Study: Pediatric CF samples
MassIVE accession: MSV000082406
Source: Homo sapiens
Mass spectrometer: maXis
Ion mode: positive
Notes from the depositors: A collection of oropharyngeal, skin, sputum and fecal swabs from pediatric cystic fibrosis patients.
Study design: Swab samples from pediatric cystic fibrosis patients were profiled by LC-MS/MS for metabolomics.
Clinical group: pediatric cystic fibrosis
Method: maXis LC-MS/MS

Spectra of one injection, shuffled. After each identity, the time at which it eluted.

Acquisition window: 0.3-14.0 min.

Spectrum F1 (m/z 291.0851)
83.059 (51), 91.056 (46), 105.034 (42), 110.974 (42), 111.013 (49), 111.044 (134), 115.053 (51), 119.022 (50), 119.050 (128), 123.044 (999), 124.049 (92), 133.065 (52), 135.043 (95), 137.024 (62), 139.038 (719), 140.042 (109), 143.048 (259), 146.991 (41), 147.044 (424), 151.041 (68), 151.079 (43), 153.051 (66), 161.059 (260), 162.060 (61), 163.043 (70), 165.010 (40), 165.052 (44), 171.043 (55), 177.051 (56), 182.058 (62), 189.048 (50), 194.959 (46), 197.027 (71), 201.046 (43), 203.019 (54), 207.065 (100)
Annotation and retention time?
[M+H]+ of C15H14O6. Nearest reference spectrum epicatechin, Oc1cc(O)c2c(c1)OC(c1ccc(O)c(O)c1)C(O)C2; the fit is partial, so an isomer is as likely. Ambiguous: 3`,4,4`,5,7-Pentahydroxyflavan (Oc1cc(O)c2c(c1)OC(c1ccc(O)c(O)c1)CC2O) fits too. Belongs to Phenylpropanoids and polyketides / Flavonoids. RT = 3.1 min

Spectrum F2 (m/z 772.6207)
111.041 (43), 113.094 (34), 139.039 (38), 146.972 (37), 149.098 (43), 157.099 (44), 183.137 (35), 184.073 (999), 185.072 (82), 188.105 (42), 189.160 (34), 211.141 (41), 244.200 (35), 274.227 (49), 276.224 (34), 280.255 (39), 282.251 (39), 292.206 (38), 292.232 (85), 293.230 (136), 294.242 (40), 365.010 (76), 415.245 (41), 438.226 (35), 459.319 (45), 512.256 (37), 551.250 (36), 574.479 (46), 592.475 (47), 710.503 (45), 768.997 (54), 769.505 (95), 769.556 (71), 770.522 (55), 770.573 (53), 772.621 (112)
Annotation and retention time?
Lipid: PC O-36:2 (C44H86NO7P, [M+H]+). RT = 9.4 min

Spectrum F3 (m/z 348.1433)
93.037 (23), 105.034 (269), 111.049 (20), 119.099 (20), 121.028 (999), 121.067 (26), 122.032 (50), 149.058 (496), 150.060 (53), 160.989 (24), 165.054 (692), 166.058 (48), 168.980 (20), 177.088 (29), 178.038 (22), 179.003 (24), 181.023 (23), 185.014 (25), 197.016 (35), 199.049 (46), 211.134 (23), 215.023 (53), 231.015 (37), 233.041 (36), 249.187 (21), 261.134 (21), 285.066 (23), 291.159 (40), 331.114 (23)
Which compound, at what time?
Main product ions: 165.054 C9H9O3+, 149.058 C9H9O2+, 121.028 C7H5O2+, 105.034 C7H5O+. Ion C18H22NO6+, likely [M+NH4]+ of C18H18O6; structure open. Class: Benzene and substituted derivatives. Confidence 0.93. RT = 5.5 min.
Possible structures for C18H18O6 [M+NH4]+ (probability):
  O=C(OCCOCCOC(=O)c1ccc(O)cc1)c1ccccc1 (in silico) (12%)
  O=C(OCCOCCOC(=O)c1ccccc1O)c1ccccc1 (in silico) (4%)
  O=C(OCCOCCOC(=O)c1cccc(O)c1)c1ccccc1 (in silico) (4%)
  something else (80%)

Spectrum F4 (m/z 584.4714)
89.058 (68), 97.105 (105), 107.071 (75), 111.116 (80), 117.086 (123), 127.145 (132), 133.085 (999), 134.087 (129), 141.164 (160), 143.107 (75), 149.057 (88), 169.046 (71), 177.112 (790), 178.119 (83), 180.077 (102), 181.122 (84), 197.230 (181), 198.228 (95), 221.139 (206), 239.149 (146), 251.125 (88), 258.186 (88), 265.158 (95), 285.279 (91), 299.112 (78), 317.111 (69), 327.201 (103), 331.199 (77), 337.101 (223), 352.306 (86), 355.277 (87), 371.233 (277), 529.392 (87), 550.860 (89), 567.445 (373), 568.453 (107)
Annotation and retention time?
Main product ions: 177.112 C8H17O4+, 133.085 C6H13O3+. The ion is C30H66NO9+. Class: Organooxygen compounds. Confidence 0.99. RT = 8.1 min

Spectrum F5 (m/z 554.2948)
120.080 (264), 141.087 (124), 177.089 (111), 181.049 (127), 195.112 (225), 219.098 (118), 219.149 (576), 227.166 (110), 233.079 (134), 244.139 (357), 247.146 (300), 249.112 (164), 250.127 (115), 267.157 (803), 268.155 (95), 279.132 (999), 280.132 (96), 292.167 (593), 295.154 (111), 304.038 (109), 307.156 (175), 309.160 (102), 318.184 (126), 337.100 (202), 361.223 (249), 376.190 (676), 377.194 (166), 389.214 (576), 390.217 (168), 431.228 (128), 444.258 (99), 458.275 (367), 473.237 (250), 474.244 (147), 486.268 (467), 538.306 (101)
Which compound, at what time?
Ion C23H41N9O5P+; neutral C23H40N9O5P, RDBE 9; structure open. RT = 3.7 min

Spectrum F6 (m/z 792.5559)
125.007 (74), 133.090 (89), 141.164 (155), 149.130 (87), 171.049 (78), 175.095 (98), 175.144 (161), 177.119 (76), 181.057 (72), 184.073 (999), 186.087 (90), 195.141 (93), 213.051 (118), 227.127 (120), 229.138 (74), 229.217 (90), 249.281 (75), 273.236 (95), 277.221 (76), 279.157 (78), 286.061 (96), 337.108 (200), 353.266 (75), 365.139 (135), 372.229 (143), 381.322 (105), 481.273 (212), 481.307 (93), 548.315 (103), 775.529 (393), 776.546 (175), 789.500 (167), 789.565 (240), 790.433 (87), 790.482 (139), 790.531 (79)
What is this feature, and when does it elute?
Fragment formulas: 184.073 C5H15NO4P+, 141.164 C10H21+. Precursor ion composition C45H79NO8P+; no structure assigned. RT = 8.7 min

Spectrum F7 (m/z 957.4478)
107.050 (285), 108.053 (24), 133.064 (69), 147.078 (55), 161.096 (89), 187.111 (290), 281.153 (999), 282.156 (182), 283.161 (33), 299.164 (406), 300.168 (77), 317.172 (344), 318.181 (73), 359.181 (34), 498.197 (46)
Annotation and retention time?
The ion is C50H69O18+. Confidence 0.94. RT = 4.0 min.
Possible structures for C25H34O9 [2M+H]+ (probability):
  OCC1OC(OC(CCc2ccc(O)cc2)CC(O)CCc2ccc(O)cc2)C(O)C(O)C1O (30%)
  something else (70%)

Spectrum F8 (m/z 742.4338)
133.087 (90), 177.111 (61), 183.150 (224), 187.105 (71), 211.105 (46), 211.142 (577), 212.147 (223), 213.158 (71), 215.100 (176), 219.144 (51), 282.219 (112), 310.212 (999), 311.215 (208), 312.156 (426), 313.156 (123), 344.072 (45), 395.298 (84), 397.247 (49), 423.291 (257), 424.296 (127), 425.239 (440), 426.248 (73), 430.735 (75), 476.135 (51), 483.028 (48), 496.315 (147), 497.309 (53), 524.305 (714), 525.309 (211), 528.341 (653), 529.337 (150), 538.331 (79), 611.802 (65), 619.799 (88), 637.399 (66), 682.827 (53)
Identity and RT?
Ion C34H60N7O11+, likely [M+H]+ of C34H59N7O11; structure open. Confidence 0.94. RT = 3.8 min

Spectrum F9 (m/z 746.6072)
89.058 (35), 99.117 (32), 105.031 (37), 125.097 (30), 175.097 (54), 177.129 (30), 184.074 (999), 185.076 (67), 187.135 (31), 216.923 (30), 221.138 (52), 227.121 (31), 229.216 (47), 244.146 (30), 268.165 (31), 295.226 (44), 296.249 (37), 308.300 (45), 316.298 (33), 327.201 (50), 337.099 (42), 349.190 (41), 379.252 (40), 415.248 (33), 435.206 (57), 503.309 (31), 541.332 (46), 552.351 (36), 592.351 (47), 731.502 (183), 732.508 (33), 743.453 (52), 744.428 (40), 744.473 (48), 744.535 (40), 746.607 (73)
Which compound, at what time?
Lipid: PC O-34:1 (C42H84NO7P, [M+H]+). RT = 8.7 min

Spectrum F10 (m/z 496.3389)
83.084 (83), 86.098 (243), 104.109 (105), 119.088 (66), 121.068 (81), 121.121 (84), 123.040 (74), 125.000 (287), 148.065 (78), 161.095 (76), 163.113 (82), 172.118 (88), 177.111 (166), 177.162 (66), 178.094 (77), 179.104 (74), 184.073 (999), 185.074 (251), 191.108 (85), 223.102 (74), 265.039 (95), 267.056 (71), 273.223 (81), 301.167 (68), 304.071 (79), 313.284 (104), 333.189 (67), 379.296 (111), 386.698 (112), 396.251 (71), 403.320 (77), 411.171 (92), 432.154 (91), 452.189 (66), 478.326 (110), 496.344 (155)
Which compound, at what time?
The ion is C24H51NO7P+. Class: Glycerophospholipids. Confidence 1.00. RT = 6.8 min

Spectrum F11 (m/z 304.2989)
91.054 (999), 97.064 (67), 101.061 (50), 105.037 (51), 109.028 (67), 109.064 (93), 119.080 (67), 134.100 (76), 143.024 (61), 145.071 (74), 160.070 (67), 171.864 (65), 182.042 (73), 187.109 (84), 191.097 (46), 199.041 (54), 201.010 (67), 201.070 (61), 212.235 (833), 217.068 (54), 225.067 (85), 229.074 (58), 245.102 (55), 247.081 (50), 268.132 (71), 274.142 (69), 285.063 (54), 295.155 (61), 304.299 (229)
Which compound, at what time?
The ion is C21H38N+. Class: Benzene and substituted derivatives. Confidence 0.98. RT = 6.7 min
